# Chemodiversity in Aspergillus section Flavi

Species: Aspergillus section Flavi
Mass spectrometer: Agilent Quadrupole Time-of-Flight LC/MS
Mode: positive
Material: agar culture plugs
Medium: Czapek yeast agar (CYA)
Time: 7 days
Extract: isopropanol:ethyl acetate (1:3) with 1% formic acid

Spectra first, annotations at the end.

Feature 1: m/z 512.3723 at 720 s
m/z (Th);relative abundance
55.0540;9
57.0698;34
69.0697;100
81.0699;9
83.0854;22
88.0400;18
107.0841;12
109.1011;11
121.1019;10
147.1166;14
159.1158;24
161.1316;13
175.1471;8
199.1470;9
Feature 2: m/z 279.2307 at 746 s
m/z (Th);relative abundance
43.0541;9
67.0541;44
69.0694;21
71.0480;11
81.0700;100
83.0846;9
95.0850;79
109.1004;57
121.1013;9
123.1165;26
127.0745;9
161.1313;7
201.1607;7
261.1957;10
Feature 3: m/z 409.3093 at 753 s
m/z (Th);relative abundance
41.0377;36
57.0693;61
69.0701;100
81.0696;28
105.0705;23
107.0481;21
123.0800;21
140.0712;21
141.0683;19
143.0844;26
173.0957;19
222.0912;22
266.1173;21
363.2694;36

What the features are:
1 (512.3723): Ion formula C32H50NO4+; adduct and structure open. Likely class: Steroids and steroid derivatives.
Peak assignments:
- 55.0540 C4H7+
- 57.0698 C4H9+
- 69.0697 C5H9+
- 81.0699 C6H9+
- 83.0854 C6H11+
- 88.0400 C3H6NO2+
- 109.1011 C8H13+
- 147.1166 C11H15+
- 159.1158 C12H15+
- 161.1316 C12H17+
- 175.1471 C13H19+
- 199.1470 C15H19+
Ranked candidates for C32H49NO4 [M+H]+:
- 1-(ergostan-3beta-yl)-aspartate, CC(C)C(C)C=CC(C)C1CCC2C3=CC=C4CC(OC(=O)C(N)CC(=O)O)CCC4(C)C3CCC21C 0.37
- not listed 0.63
2 (279.2307): Ion formula C18H31O2+; adduct and structure open. Likely class: Fatty Acyls.
Peak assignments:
- 43.0541 C3H7+
- 67.0541 C5H7+
- 69.0694 C5H9+
- 71.0480 C4H7O+
- 81.0700 C6H9+
- 83.0846 C6H11+
- 95.0850 C7H11+
- 109.1004 C8H13+
- 121.1013 C9H13+
- 123.1165 C9H15+
- 127.0745 C7H11O2+
- 161.1313 C12H17+
3 (409.3093): Ion formula C28H41O2+; adduct and structure open. This ion alone may not settle the call.
Peak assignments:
- 41.0377 C3H5+
- 57.0693 C4H9+
- 69.0701 C5H9+
- 81.0696 C6H9+
- 105.0705 C8H9+
- 107.0481 C7H7O+
- 123.0800 C8H11O+
- 143.0844 C11H11+
- 173.0957 C12H13O+
